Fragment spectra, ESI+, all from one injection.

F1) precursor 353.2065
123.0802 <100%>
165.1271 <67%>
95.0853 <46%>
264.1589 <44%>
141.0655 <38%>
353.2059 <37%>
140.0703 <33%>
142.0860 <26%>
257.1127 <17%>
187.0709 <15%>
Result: Ion formula C18H29N2O5+; adduct and structure open. Eluted at 4.0 min.
Peaks:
  353.2059 = precursor
  264.1589 = C15H22NO3+ loss of C3H7NO2
  257.1127 = C11H17N2O5+ loss of C7H12
  187.0709 = C7H11N2O4+
  165.1271 = C11H17O+
  142.0860 = C7H12NO2+
  141.0655 = C6H9N2O2+
  140.0703 = C7H10NO2+
  123.0802 = C8H11O+
  95.0853 = C7H11+

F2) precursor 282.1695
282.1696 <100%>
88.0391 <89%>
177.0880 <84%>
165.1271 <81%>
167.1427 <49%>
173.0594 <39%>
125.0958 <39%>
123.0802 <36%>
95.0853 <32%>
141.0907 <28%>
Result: Ion formula C15H24NO4+; adduct and structure open. Eluted at 4.3 min.
Peaks:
  282.1696 = precursor
  167.1427 = C11H19O+
  165.1271 = C11H17O+
  141.0907 = C8H13O2+
  125.0958 = C8H13O+
  123.0802 = C8H11O+
  95.0853 = C7H11+
  88.0391 = C3H6NO2+

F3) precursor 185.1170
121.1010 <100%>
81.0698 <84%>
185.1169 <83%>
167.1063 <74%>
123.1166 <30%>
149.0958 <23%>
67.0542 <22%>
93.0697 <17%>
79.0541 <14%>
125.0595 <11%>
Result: Ion formula C10H17O3+; adduct and structure open. Eluted at 4.2 min.
Peaks:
  185.1169 = precursor
  167.1063 = C10H15O2+ loss of H2O
  149.0958 = C10H13O+ loss of 2 H2O
  125.0595 = C7H9O2+ loss of C3H8O
  123.1166 = C9H15+ loss of CH2O3
  121.1010 = C9H13+ loss of CH2O2 + H2O
  93.0697 = C7H9+ loss of C3H8O3
  81.0698 = C6H9+
  79.0541 = C6H7+
  67.0542 = C5H7+

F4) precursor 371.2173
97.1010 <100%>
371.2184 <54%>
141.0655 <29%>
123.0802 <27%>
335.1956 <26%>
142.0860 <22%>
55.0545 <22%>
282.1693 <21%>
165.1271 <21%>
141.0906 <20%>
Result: Level 4: C18H31N2O6+. Eluted at 3.9 min.
Peaks:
  371.2184 = precursor
  335.1956 = C18H27N2O4+ loss of 2 H2O
  282.1693 = C15H24NO4+ loss of C3H7NO2
  165.1271 = C11H17O+
  142.0860 = C7H12NO2+
  141.0906 = C8H13O2+
  141.0655 = C6H9N2O2+
  123.0802 = C8H11O+
  97.1010 = C7H13+
  55.0545 = C4H7+

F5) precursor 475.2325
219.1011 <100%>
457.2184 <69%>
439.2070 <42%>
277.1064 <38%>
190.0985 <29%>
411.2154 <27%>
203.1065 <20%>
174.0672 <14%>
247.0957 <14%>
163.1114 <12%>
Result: Ion formula C26H35O8+; adduct and structure open. Eluted at 3.8 min.
Peaks:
  411.2154 = C25H31O5+ loss of CH2O2 + H2O
  277.1064 = C15H17O5+
  247.0957 = C14H15O4+
  219.1011 = C13H15O3+
  203.1065 = C13H15O2+
  190.0985 = C12H14O2+•
  174.0672 = C11H10O2+•
  163.1114 = C11H15O+

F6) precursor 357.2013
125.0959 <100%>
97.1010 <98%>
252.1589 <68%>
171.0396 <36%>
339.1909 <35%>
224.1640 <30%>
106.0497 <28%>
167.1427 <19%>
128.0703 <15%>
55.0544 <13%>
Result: C17H29N2O6+; most likely C17H28N2O6 as [M+H]+. No structure assigned. Likely class: Carboxylic acids and derivatives. Eluted at 4.1 min.
Peaks:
  339.1909 = C17H27N2O5+ loss of H2O
  252.1589 = C14H22NO3+
  224.1640 = C13H22NO2+
  171.0396 = C6H7N2O4+
  167.1427 = C11H19O+
  128.0703 = C6H10NO2+
  125.0959 = C8H13O+
  106.0497 = C3H8NO3+
  97.1010 = C7H13+
  55.0544 = C4H7+

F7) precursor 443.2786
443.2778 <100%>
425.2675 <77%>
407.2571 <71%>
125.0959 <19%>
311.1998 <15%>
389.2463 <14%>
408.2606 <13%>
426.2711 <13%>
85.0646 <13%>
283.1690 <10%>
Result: Ion formula C27H39O5+; adduct and structure open. Eluted at 4.3 min.
Peaks:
  443.2778 = precursor
  425.2675 = C27H37O4+ loss of H2O
  407.2571 = C27H35O3+ loss of 2 H2O
  389.2463 = C27H33O2+ loss of 3 H2O
  311.1998 = C21H27O2+
  283.1690 = C19H23O2+
  125.0959 = C8H13O+
  85.0646 = C5H9O+

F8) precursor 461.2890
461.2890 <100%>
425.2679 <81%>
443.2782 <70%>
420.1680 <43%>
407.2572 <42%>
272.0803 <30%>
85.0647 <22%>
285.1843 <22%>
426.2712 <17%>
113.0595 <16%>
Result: Ion formula C27H41O6+; adduct and structure open. Eluted at 4.0 min.
Peaks:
  461.2890 = precursor
  443.2782 = C27H39O5+ loss of H2O
  425.2679 = C27H37O4+ loss of 2 H2O
  407.2572 = C27H35O3+ loss of 3 H2O
  285.1843 = C19H25O2+
  113.0595 = C6H9O2+
  85.0647 = C5H9O+

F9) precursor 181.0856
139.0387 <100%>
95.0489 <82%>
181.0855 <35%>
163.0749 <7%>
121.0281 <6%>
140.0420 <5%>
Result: Ion formula C10H13O3+; adduct and structure open. Likely class: Benzene and substituted derivatives. Eluted at 4.3 min.
Peaks:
  181.0855 = precursor
  163.0749 = C10H11O2+ loss of H2O
  139.0387 = C7H7O3+ loss of C3H6
  121.0281 = C7H5O2+ loss of C3H8O
  95.0489 = C6H7O+ loss of C4H6O2

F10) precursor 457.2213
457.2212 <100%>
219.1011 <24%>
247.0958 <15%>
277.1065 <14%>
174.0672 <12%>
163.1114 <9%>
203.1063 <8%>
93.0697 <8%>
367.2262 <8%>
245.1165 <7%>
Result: Ion formula C26H33O7+; adduct and structure open. Eluted at 3.9 min.
Peaks:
  457.2212 = precursor
  367.2262 = C24H31O3+ loss of C2H2O4
  277.1065 = C15H17O5+
  247.0958 = C14H15O4+
  245.1165 = C15H17O3+
  219.1011 = C13H15O3+
  203.1063 = C13H15O2+
  174.0672 = C11H10O2+•
  163.1114 = C11H15O+
  93.0697 = C7H9+

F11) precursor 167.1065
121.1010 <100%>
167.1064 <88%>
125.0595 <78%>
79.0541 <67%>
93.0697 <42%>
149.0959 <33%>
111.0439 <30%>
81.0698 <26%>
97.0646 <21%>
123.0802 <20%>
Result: C10H15O2+; most likely C10H14O2 as [M+H]+. No structure assigned. Eluted at 4.1 min.
Peaks:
  167.1064 = precursor
  149.0959 = C10H13O+ loss of H2O
  125.0595 = C7H9O2+ loss of C3H6
  123.0802 = C8H11O+ loss of C2H4O
  121.1010 = C9H13+ loss of CH2O2
  111.0439 = C6H7O2+ loss of C4H8
  97.0646 = C6H9O+ loss of C4H6O
  93.0697 = C7H9+ loss of C3H6O2
  81.0698 = C6H9+ loss of C4H6O2
  79.0541 = C6H7+ loss of C4H8O2

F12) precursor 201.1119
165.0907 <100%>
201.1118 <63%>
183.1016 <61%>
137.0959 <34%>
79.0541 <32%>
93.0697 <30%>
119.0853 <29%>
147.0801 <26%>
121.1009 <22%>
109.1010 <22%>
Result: Ion formula C10H17O4+; adduct and structure open. Eluted at 4.2 min.
Peaks:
  201.1118 = precursor
  183.1016 = C10H15O3+ loss of H2O
  165.0907 = C10H13O2+ loss of 2 H2O
  147.0801 = C10H11O+ loss of 3 H2O
  137.0959 = C9H13O+ loss of CH2O2 + H2O
  121.1009 = C9H13+ loss of CH4O4
  119.0853 = C9H11+ loss of CH6O4
  109.1010 = C8H13+ loss of C2H4O4
  93.0697 = C7H9+
  79.0541 = C6H7+

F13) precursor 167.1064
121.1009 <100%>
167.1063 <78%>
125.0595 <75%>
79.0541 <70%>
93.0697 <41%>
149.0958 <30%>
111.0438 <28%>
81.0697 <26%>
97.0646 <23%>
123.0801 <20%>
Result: C10H15O2+; most likely C10H14O2 as [M+H]+. No structure assigned. Eluted at 3.9 min.
Peaks:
  167.1063 = precursor
  149.0958 = C10H13O+ loss of H2O
  125.0595 = C7H9O2+ loss of C3H6
  123.0801 = C8H11O+ loss of C2H4O
  121.1009 = C9H13+ loss of CH2O2
  111.0438 = C6H7O2+ loss of C4H8
  97.0646 = C6H9O+ loss of C4H6O
  93.0697 = C7H9+ loss of C3H6O2
  81.0697 = C6H9+ loss of C4H6O2
  79.0541 = C6H7+ loss of C4H8O2

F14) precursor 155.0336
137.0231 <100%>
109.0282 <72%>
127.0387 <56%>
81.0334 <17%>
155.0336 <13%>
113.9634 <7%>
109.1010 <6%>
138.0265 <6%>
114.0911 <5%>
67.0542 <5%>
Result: C7H7O4+; most likely C7H6O4 as [M+H]+. No structure assigned. Eluted at 4.3 min.
Peaks:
  155.0336 = precursor
  137.0231 = C7H5O3+ loss of H2O
  127.0387 = C6H7O3+ loss of CO
  109.0282 = C6H5O2+ loss of CH2O2
  81.0334 = C5H5O+ loss of C2H2O3
  67.0542 = C5H7+ loss of C2O4

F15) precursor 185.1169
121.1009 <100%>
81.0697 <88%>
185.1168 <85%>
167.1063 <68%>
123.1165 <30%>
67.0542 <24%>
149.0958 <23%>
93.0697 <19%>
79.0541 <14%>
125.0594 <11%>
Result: C10H17O3+; most likely C10H16O3 as [M+H]+. No structure assigned. Eluted at 4.4 min.
Peaks:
  185.1168 = precursor
  167.1063 = C10H15O2+ loss of H2O
  149.0958 = C10H13O+ loss of 2 H2O
  125.0594 = C7H9O2+ loss of C3H8O
  123.1165 = C9H15+ loss of CH2O3
  121.1009 = C9H13+ loss of CH2O2 + H2O
  93.0697 = C7H9+ loss of C3H8O3
  81.0697 = C6H9+
  79.0541 = C6H7+
  67.0542 = C5H7+

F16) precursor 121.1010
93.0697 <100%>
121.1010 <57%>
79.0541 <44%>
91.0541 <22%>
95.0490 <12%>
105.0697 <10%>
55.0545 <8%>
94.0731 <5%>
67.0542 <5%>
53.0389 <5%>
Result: Ion formula C9H13+; adduct and structure open. Possibly an in-source product of F13. Eluted at 3.9 min.
Peaks:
  121.1010 = precursor
  105.0697 = C8H9+ loss of CH4
  93.0697 = C7H9+ loss of C2H4
  91.0541 = C7H7+ loss of C2H6
  79.0541 = C6H7+ loss of C3H6
  67.0542 = C5H7+ loss of C4H6
  55.0545 = C4H7+ loss of C5H6
  53.0389 = C4H5+ loss of C5H8

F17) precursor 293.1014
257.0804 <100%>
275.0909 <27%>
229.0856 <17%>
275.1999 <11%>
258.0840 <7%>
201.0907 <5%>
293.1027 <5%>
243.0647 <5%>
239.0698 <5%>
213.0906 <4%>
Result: Best structure, with high confidence: Altenuene, COc1cc(O)c2c(c1)C1=CC(O)C(O)CC1(C)OC2=O (C15H16O6, [M+H]+). Eluted at 3.8 min.
Chance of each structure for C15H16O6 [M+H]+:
  0.90 Altenuene, COc1cc(O)c2c(c1)C1=CC(O)C(O)CC1(C)OC2=O
  0.10 not listed
Peaks:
  293.1027 = precursor
  275.0909 = C15H15O5+ loss of H2O
  257.0804 = C15H13O4+ loss of 2 H2O
  243.0647 = C14H11O4+ loss of CH6O2
  239.0698 = C15H11O3+ loss of 3 H2O
  229.0856 = C14H13O3+ loss of CH2O2 + H2O
  213.0906 = C14H13O2+ loss of CH4O4
  201.0907 = C13H13O2+ loss of C2H4O4

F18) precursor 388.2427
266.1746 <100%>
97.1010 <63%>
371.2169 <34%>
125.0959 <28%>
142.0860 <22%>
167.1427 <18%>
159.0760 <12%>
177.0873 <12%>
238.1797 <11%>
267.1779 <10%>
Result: C18H34N3O6+; most likely C18H30N2O6 as [M+NH4]+. No structure assigned. Eluted at 4.0 min.
Peaks:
  371.2169 = C18H31N2O6+ loss of NH3
  266.1746 = C15H24NO3+
  238.1797 = C14H24NO2+
  177.0873 = C6H13N2O4+
  167.1427 = C11H19O+
  159.0760 = C6H11N2O3+
  142.0860 = C7H12NO2+
  125.0959 = C8H13O+
  97.1010 = C7H13+

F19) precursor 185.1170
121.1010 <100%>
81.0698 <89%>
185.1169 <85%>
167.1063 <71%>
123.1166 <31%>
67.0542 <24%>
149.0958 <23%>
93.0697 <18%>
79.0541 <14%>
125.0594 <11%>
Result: C10H17O3+; most likely C10H16O3 as [M+H]+. No structure assigned. Eluted at 3.9 min.
Peaks:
  185.1169 = precursor
  167.1063 = C10H15O2+ loss of H2O
  149.0958 = C10H13O+ loss of 2 H2O
  125.0594 = C7H9O2+ loss of C3H8O
  123.1166 = C9H15+ loss of CH2O3
  121.1010 = C9H13+ loss of CH2O2 + H2O
  93.0697 = C7H9+ loss of C3H8O3
  81.0698 = C6H9+
  79.0541 = C6H7+
  67.0542 = C5H7+

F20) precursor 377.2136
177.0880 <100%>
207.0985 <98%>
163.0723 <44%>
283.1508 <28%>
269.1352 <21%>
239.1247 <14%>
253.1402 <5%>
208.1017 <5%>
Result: [M+H]+ of C14H28N6O6; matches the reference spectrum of COCN(CO)c1nc(N(COC)COC)nc(N(COC)COC)n1. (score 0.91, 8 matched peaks). Eluted at 3.8 min.
Peaks:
  283.1508 = C11H19N6O3+ loss of C3H10O3
  207.0985 = C8H11N6O+
  177.0880 = C7H9N6+
  163.0723 = C6H7N6+

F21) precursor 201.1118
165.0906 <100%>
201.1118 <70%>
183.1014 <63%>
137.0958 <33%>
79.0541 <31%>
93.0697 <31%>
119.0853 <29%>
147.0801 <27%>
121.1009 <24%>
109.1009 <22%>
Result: Ion formula C10H17O4+; adduct and structure open. Eluted at 4.4 min.
Peaks:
  201.1118 = precursor
  183.1014 = C10H15O3+ loss of H2O
  165.0906 = C10H13O2+ loss of 2 H2O
  147.0801 = C10H11O+ loss of 3 H2O
  137.0958 = C9H13O+ loss of CH2O2 + H2O
  121.1009 = C9H13+ loss of CH4O4
  119.0853 = C9H11+ loss of CH6O4
  109.1009 = C8H13+ loss of C2H4O4
  93.0697 = C7H9+
  79.0541 = C6H7+

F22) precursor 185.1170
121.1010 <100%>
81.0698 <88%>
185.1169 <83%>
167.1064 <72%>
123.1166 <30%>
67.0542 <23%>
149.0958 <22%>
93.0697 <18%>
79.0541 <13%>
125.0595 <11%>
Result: C10H17O3+; most likely C10H16O3 as [M+H]+. No structure assigned. Eluted at 4.0 min.
Peaks:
  185.1169 = precursor
  167.1064 = C10H15O2+ loss of H2O
  149.0958 = C10H13O+ loss of 2 H2O
  125.0595 = C7H9O2+ loss of C3H8O
  123.1166 = C9H15+ loss of CH2O3
  121.1010 = C9H13+ loss of CH2O2 + H2O
  93.0697 = C7H9+ loss of C3H8O3
  81.0698 = C6H9+
  79.0541 = C6H7+
  67.0542 = C5H7+

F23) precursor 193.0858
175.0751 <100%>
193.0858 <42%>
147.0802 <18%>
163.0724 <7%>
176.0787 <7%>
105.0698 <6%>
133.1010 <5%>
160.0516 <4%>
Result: Ion formula C11H13O3+; adduct and structure open. Eluted at 3.8 min.
Peaks:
  193.0858 = precursor
  175.0751 = C11H11O2+ loss of H2O
  147.0802 = C10H11O+ loss of CH2O2
  105.0698 = C8H9+ loss of C3H4O3

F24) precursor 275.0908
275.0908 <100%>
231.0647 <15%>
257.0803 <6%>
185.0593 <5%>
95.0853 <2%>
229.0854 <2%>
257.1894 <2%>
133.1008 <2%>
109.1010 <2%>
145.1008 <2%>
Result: Ion formula C15H15O5+; adduct and structure open. Eluted at 4.4 min.
Peaks:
  275.0908 = precursor
  257.0803 = C15H13O4+ loss of H2O
  231.0647 = C13H11O4+ loss of C2H4O
  229.0854 = C14H13O3+ loss of CH2O2
  185.0593 = C12H9O2+ loss of C3H6O3
  145.1008 = C11H13+
  95.0853 = C7H11+

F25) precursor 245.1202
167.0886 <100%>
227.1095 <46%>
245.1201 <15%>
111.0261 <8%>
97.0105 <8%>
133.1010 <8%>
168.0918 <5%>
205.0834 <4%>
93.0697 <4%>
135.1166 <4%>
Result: Ion formula C12H21O3S+; adduct and structure open. Eluted at 4.2 min.
Peaks:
  245.1201 = precursor
  227.1095 = C12H19O2S+ loss of H2O
  167.0886 = C10H15S+ loss of C2H6O3
  135.1166 = C10H15+
  133.1010 = C10H13+
  111.0261 = C6H7S+
  97.0105 = C5H5S+
  93.0697 = C7H9+

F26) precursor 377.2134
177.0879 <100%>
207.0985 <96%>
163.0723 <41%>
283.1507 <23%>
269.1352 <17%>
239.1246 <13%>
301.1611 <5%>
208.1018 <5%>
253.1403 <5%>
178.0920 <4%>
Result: [M+H]+ of C14H28N6O6; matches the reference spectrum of COCN(CO)c1nc(N(COC)COC)nc(N(COC)COC)n1. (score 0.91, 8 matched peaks). Eluted at 4.3 min.
Peaks:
  301.1611 = C11H21N6O4+ loss of C3H8O2
  283.1507 = C11H19N6O3+ loss of C3H10O3
  207.0985 = C8H11N6O+
  177.0879 = C7H9N6+
  163.0723 = C6H7N6+

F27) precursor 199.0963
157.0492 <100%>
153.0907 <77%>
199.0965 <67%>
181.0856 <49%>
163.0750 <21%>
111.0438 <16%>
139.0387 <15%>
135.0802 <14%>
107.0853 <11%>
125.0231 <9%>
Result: Level 3: related to the [M+H]+ ion of Frequentin, CCCC=CC=CC1CC(O)C(O)C(=O)C1C=O, with -C4H6 (-54.0470 Da). 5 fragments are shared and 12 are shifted. Likely C10H14O4, observed as [M+H]+. The formula is firmer than the structure. Eluted at 3.8 min.
Peaks:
  199.0965 = precursor
  181.0856 = C10H13O3+ loss of H2O
  163.0750 = C10H11O2+ loss of 2 H2O
  157.0492 = C7H9O4+ loss of C3H6
  153.0907 = C9H13O2+ loss of CH2O2
  139.0387 = C7H7O3+ loss of C3H8O
  135.0802 = C9H11O+ loss of CH2O2 + H2O
  111.0438 = C6H7O2+ loss of C4H8O2
  107.0853 = C8H11+ loss of C2H4O4

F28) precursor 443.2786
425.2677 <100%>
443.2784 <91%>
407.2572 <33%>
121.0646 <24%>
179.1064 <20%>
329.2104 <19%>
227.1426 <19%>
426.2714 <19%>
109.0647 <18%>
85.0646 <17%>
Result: Ion formula C27H39O5+; adduct and structure open. Eluted at 4.1 min.
Peaks:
  443.2784 = precursor
  425.2677 = C27H37O4+ loss of H2O
  407.2572 = C27H35O3+ loss of 2 H2O
  329.2104 = C21H29O3+
  227.1426 = C16H19O+
  179.1064 = C11H15O2+
  121.0646 = C8H9O+
  109.0647 = C7H9O+
  85.0646 = C5H9O+

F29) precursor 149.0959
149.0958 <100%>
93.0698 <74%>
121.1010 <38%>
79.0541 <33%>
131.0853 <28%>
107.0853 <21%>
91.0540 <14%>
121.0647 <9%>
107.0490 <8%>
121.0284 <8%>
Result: Ion formula C10H13O+; adduct and structure open. Eluted at 4.2 min.
Peaks:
  149.0958 = precursor
  131.0853 = C10H11+ loss of H2O
  121.1010 = C9H13+ loss of CO
  121.0647 = C8H9O+ loss of C2H4
  107.0853 = C8H11+ loss of C2H2O
  107.0490 = C7H7O+ loss of C3H6
  93.0698 = C7H9+ loss of C3H4O
  91.0540 = C7H7+ loss of C3H6O
  79.0541 = C6H7+ loss of C4H6O

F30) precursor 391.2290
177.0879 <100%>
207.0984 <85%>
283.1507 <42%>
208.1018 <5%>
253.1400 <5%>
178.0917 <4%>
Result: Hexa(methoxymethyl)melamine, C15H30N6O6, [M+H]+, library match (level 2). SMILES COCN(COC)c1nc(N(COC)COC)nc(N(COC)COC)n1. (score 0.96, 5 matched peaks). Eluted at 4.3 min.
Peaks:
  207.0984 = C8H11N6O+
  177.0879 = C7H9N6+

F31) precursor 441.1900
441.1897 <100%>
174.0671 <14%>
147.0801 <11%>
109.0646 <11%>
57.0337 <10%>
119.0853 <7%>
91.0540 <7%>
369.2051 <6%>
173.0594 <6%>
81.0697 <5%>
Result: Ion formula C25H29O7+; adduct and structure open. Eluted at 4.4 min.
Peaks:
  441.1897 = precursor
  369.2051 = C23H29O4+ loss of C2O3
  174.0671 = C11H10O2+•
  173.0594 = C11H9O2+
  147.0801 = C10H11O+
  119.0853 = C9H11+
  109.0646 = C7H9O+
  91.0540 = C7H7+
  81.0697 = C6H9+
  57.0337 = C3H5O+

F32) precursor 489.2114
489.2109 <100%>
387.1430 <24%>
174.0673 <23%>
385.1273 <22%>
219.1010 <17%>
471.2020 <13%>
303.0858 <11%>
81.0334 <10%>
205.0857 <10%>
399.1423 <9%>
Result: Ion formula C26H33O9+; adduct and structure open. Eluted at 3.8 min.
Peaks:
  489.2109 = precursor
  471.2020 = C26H31O8+ loss of H2O
  399.1423 = C22H23O7+ loss of C4H10O2
  387.1430 = C21H23O7+
  385.1273 = C21H21O7+
  303.0858 = C16H15O6+
  219.1010 = C13H15O3+
  205.0857 = C12H13O3+
  174.0673 = C11H10O2+•
  81.0334 = C5H5O+

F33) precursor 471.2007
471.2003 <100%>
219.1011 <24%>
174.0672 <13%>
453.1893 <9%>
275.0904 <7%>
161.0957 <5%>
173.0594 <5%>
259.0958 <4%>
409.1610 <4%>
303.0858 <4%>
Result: Ion formula C26H31O8+; adduct and structure open. Eluted at 4.1 min.
Peaks:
  471.2003 = precursor
  453.1893 = C26H29O7+ loss of H2O
  303.0858 = C16H15O6+
  275.0904 = C15H15O5+
  259.0958 = C15H15O4+
  219.1011 = C13H15O3+
  174.0672 = C11H10O2+•
  173.0594 = C11H9O2+
  161.0957 = C11H13O+

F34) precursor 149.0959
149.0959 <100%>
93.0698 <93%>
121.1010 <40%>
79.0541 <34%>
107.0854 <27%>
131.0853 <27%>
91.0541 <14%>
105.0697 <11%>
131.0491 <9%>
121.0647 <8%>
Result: Ion formula C10H13O+; adduct and structure open. Eluted at 3.9 min.
Peaks:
  149.0959 = precursor
  131.0853 = C10H11+ loss of H2O
  121.1010 = C9H13+ loss of CO
  121.0647 = C8H9O+ loss of C2H4
  107.0854 = C8H11+ loss of C2H2O
  105.0697 = C8H9+ loss of C2H4O
  93.0698 = C7H9+ loss of C3H4O
  91.0541 = C7H7+ loss of C3H6O
  79.0541 = C6H7+ loss of C4H6O

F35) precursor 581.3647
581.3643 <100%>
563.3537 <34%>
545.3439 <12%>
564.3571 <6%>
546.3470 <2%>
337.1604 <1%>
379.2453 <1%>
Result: C30H54NaO9+; most likely C30H54O9 as [M+Na]+. No structure assigned. Eluted at 4.3 min.
Peaks:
  581.3643 = precursor
  563.3537 = C30H52NaO8+ loss of H2O
  379.2453 = C20H36NaO5+
  337.1604 = C16H26NaO6+

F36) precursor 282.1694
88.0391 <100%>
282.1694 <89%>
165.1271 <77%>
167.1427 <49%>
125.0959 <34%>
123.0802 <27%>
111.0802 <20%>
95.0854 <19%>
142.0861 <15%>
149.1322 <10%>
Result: Ion formula C15H24NO4+; adduct and structure open. Likely class: Carboxylic acids and derivatives. Eluted at 3.9 min.
Peaks:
  282.1694 = precursor
  167.1427 = C11H19O+
  165.1271 = C11H17O+
  149.1322 = C11H17+
  142.0861 = C7H12NO2+
  125.0959 = C8H13O+
  123.0802 = C8H11O+
  111.0802 = C7H11O+
  95.0854 = C7H11+
  88.0391 = C3H6NO2+

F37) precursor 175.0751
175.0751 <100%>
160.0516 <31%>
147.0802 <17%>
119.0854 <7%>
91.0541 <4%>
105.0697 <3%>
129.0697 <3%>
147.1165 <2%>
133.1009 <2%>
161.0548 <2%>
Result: Ion formula C11H11O2+; adduct and structure open. Eluted at 4.1 min.
Peaks:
  175.0751 = precursor
  160.0516 = C10H8O2+•
  147.0802 = C10H11O+ loss of CO
  129.0697 = C10H9+ loss of CH2O2
  119.0854 = C9H11+ loss of C2O2
  105.0697 = C8H9+ loss of C3H2O2
  91.0541 = C7H7+ loss of C4H4O2

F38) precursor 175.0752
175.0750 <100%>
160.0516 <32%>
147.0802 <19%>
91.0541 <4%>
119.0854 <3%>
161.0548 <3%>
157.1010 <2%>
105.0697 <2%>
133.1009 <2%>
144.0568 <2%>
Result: Ion formula C11H11O2+; adduct and structure open. Eluted at 3.9 min.
Peaks:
  175.0750 = precursor
  160.0516 = C10H8O2+•
  147.0802 = C10H11O+ loss of CO
  119.0854 = C9H11+ loss of C2O2
  105.0697 = C8H9+ loss of C3H2O2
  91.0541 = C7H7+ loss of C4H4O2

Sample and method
Organism: Alternaria
Mass spectrometer: Q Exactive
Time: 3 weeks
Method: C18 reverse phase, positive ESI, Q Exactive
Material: fungal culture extract
Extract: ethyl acetate
Data set: Chemical and Genetic Fungal Diversity
Repository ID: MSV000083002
